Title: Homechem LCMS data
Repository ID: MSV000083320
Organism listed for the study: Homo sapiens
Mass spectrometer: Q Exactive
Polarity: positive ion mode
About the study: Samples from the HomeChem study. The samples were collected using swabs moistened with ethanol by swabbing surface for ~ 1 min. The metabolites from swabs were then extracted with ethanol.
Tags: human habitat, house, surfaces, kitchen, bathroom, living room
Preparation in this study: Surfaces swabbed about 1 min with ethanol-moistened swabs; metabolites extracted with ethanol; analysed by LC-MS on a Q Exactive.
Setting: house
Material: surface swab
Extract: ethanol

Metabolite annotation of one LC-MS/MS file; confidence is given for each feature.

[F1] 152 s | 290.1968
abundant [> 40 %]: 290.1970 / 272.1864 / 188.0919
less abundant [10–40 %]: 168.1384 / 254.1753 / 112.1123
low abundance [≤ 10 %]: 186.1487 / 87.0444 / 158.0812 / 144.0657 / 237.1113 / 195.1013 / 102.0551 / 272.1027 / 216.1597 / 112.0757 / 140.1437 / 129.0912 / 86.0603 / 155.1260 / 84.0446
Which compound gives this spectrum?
Composition C14H28NO5+; not identified further.
Peaks:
  84.0446 C4H6NO+
  86.0603 C4H8NO+
  87.0444 C4H7O2+
  102.0551 C4H8NO2+
  112.0757 C6H10NO+
  112.1123 C7H14N+
  129.0912 C7H13O2+
  140.1437 C9H18N+
  144.0657 C6H10NO3+
  158.0812 C7H12NO3+
  168.1384 C10H18NO+
  186.1487 C10H20NO2+
  188.0919 C8H14NO4+
  195.1013 C11H15O3+ loss of C3H13NO2
  216.1597 C11H22NO3+ loss of C3H6O2
  254.1753 C14H24NO3+ loss of 2 H2O
  272.1864 C14H26NO4+ loss of H2O
  290.1970 C14H28NO5+ precursor

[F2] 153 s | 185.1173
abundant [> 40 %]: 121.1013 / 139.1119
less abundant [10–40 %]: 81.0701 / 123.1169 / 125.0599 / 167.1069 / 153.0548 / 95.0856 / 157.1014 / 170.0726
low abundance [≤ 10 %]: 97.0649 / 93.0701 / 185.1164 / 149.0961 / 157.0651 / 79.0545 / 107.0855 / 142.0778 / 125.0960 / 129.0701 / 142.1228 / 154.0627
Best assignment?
Composition C10H17O3+; not identified further.
Peaks:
  79.0545 C6H7+
  81.0701 C6H9+
  93.0701 C7H9+ loss of C3H8O3
  95.0856 C7H11+ loss of C3H6O3
  97.0649 C6H9O+ loss of C4H8O2
  107.0855 C8H11+ loss of C2H6O3
  121.1013 C9H13+ loss of CH2O2 + H2O
  123.1169 C9H15+ loss of CH2O3
  125.0599 C7H9O2+ loss of C3H8O
  125.0960 C8H13O+ loss of C2H4O2
  139.1119 C9H15O+ loss of CH2O2
  149.0961 C10H13O+ loss of 2 H2O
  167.1069 C10H15O2+ loss of H2O
  185.1164 C10H17O3+ precursor

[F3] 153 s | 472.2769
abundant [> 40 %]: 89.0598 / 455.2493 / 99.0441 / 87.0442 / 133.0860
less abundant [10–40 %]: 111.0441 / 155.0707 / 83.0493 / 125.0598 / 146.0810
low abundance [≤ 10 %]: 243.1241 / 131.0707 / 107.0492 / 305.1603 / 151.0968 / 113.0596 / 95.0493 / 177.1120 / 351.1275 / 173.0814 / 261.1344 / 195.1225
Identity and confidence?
Likely formula C20H38O11 ([M+NH4]+, ion C20H42NO11+).
Structure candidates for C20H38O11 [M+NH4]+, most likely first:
  OCCOCCOCCOCCOC1COC2C(OCCOCCOCCO)COC12 (in silico) 0.12
  OCCOCCOCCOCCOC=COC=COCCOCCOCCOCCO (in silico) 0.03
  not listed 0.85
Peaks:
  83.0493 C5H7O+
  87.0442 C4H7O2+
  89.0598 C4H9O2+
  95.0493 C6H7O+
  99.0441 C5H7O2+
  107.0492 C7H7O+
  111.0441 C6H7O2+
  113.0596 C6H9O2+
  125.0598 C7H9O2+
  131.0707 C6H11O3+
  133.0860 C6H13O3+
  151.0968 C6H15O4+
  155.0707 C8H11O3+
  173.0814 C8H13O4+
  177.1120 C8H17O4+
  195.1225 C8H19O5+
  243.1241 C12H19O5+
  455.2493 C20H39O11+ loss of NH3

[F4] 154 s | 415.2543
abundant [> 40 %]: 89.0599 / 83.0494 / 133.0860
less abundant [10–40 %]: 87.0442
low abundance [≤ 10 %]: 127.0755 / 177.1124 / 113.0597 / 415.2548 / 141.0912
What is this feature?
Likely formula C18H38O10 ([M+H]+, ion C18H39O10+).
Peaks:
  83.0494 C5H7O+
  87.0442 C4H7O2+
  89.0599 C4H9O2+
  113.0597 C6H9O2+
  127.0755 C7H11O2+
  133.0860 C6H13O3+
  141.0912 C8H13O2+
  177.1124 C8H17O4+
  415.2548 C18H39O10+ precursor

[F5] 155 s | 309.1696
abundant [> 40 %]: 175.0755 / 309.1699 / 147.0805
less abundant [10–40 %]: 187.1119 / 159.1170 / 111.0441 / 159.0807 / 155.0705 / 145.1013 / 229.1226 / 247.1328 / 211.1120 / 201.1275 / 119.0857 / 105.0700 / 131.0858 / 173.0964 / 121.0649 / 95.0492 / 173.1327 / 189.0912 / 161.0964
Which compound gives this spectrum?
Composition C17H25O5+; not identified further.
Peaks:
  95.0492 C6H7O+
  105.0700 C8H9+
  111.0441 C6H7O2+
  119.0857 C9H11+
  121.0649 C8H9O+
  131.0858 C10H11+
  145.1013 C11H13+
  147.0805 C10H11O+
  155.0705 C8H11O3+
  159.0807 C11H11O+
  159.1170 C12H15+
  161.0964 C11H13O+
  173.0964 C12H13O+
  173.1327 C13H17+
  175.0755 C11H11O2+
  187.1119 C13H15O+
  189.0912 C12H13O2+
  201.1275 C14H17O+
  211.1120 C15H15O+ loss of C2H10O4
  229.1226 C15H17O2+ loss of C2H8O3
  247.1328 C15H19O3+ loss of C2H6O2
  309.1699 C17H25O5+ precursor

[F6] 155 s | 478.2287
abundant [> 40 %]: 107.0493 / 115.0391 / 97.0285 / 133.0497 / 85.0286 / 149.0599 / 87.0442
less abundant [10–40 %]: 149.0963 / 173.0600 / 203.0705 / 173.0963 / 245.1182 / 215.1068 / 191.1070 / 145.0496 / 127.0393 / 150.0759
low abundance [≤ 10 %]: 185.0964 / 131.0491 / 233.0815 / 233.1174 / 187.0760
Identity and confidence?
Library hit: CC(CCc1ccc(O)cc1)OC1OC(COC2OCC(O)(CO)C2O)C(O)C(O)C1O; C21H32O11; [M+NH4]+. Stereochemistry is not determined.
Peaks:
  85.0286 C4H5O2+
  87.0442 C4H7O2+
  97.0285 C5H5O2+
  107.0493 C7H7O+
  115.0391 C5H7O3+
  127.0393 C6H7O3+
  131.0491 C9H7O+
  133.0497 C5H9O4+
  145.0496 C6H9O4+
  149.0599 C9H9O2+
  149.0963 C10H13O+
  150.0759 C5H12NO4+
  173.0600 C11H9O2+
  173.0963 C12H13O+
  185.0964 C13H13O+
  187.0760 C12H11O2+
  191.1070 C12H15O2+
  203.0705 C12H11O3+
  215.1068 C14H15O2+
  233.0815 C13H13O4+
  233.1174 C14H17O3+
  245.1182 C15H17O3+

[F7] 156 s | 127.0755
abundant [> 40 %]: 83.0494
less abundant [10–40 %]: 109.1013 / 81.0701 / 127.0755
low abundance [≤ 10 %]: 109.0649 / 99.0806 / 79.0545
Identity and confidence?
Composition C7H11O2+; not identified further.
Peaks:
  79.0545 C6H7+ loss of CH4O2
  81.0701 C6H9+ loss of CH2O2
  83.0494 C5H7O+ loss of C2H4O
  99.0806 C6H11O+ loss of CO
  109.0649 C7H9O+ loss of H2O
  127.0755 C7H11O2+ precursor

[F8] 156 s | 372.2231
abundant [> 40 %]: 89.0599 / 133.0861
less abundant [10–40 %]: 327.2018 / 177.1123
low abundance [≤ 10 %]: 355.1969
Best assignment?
Likely formula C15H30O9 ([M+NH4]+, ion C15H34NO9+).
Structure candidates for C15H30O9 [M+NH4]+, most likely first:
  O=C(O)CCOCCOCCOCCOCCOCCOCCO 0.43
  COC(=O)COCCOCCOCCOCCOCCOCCO 0.09
  not listed 0.48
Peaks:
  89.0599 C4H9O2+
  133.0861 C6H13O3+
  177.1123 C8H17O4+
  327.2018 C14H31O8+ loss of CH3NO
  355.1969 C15H31O9+ loss of NH3

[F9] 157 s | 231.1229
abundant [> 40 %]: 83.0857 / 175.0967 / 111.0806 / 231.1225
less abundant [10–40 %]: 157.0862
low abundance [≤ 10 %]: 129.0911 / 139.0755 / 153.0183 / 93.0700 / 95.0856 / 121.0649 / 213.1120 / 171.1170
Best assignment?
Composition C11H19O5+; not identified further.
Structure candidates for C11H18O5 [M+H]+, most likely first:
  8-(oxiran-2-ylmethoxy)-8-oxooctanoic acid, O=C(O)CCCCCCC(=O)OCC1CO1 0.24
  O=C1CCCCCCC(=O)OC(CO)CO1 (in silico) 0.03
  not listed 0.73
Peaks:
  83.0857 C6H11+
  93.0700 C7H9+
  95.0856 C7H11+
  111.0806 C7H11O+
  121.0649 C8H9O+
  129.0911 C7H13O2+
  139.0755 C8H11O2+ loss of C3H8O3
  157.0862 C8H13O3+ loss of C3H6O2
  175.0967 C8H15O4+ loss of C3H4O
  213.1120 C11H17O4+ loss of H2O
  231.1225 C11H19O5+ precursor

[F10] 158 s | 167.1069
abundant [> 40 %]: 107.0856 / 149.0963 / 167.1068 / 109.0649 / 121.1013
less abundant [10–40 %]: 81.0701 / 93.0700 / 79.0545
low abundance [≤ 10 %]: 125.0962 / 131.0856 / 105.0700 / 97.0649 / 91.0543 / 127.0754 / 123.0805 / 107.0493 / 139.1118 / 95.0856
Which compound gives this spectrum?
Composition C10H15O2+; not identified further.
Peaks:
  79.0545 C6H7+ loss of C4H8O2
  81.0701 C6H9+ loss of C4H6O2
  91.0543 C7H7+ loss of C3H8O2
  93.0700 C7H9+ loss of C3H6O2
  95.0856 C7H11+ loss of C3H4O2
  97.0649 C6H9O+ loss of C4H6O
  105.0700 C8H9+ loss of C2H6O2
  107.0493 C7H7O+ loss of C3H8O
  107.0856 C8H11+ loss of C2H4O2
  109.0649 C7H9O+ loss of C3H6O
  121.1013 C9H13+ loss of CH2O2
  123.0805 C8H11O+ loss of C2H4O
  125.0962 C8H13O+ loss of C2H2O
  127.0754 C7H11O2+ loss of C3H4
  131.0856 C10H11+ loss of 2 H2O
  139.1118 C9H15O+ loss of CO
  149.0963 C10H13O+ loss of H2O
  167.1068 C10H15O2+ precursor

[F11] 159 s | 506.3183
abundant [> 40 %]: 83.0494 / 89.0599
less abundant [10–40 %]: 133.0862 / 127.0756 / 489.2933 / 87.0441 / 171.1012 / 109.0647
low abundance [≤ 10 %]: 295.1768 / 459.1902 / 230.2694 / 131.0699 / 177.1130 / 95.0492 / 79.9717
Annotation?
Likely formula C21H44O12 ([M+NH4]+, ion C21H48NO12+).
Structure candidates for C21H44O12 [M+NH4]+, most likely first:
  OCCOCCOCC(COCCOCCO)(COCCOCCO)COCCOCCO 0.11
  OCCOCCOCCOCCOCC(O)CC(O)COCCOCCOCCOCCO (in silico) 0.05
  not listed 0.84
Peaks:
  83.0494 C5H7O+
  87.0441 C4H7O2+
  89.0599 C4H9O2+
  95.0492 C6H7O+
  109.0647 C7H9O+
  127.0756 C7H11O2+
  131.0699 C6H11O3+
  133.0862 C6H13O3+
  171.1012 C9H15O3+
  177.1130 C8H17O4+
  489.2933 C21H45O12+ loss of NH3

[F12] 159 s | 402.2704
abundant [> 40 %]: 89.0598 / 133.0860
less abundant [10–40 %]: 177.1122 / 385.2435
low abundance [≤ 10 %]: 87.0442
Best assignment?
Likely formula C17H36O9 ([M+NH4]+, ion C17H40NO9+).
Structure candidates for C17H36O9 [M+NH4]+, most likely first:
  COCCOCCOCCOCCOCCOCCOCCOCCO 0.23
  OCCOCCOCCOCCCOCCOCCOCCOCCO (in silico) 0.06
  OCCOCCOCCCOCCOCCOCCOCCOCCO (in silico) 0.03
  not listed 0.68
Peaks:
  87.0442 C4H7O2+
  89.0598 C4H9O2+
  133.0860 C6H13O3+
  177.1122 C8H17O4+
  385.2435 C17H37O9+ loss of NH3
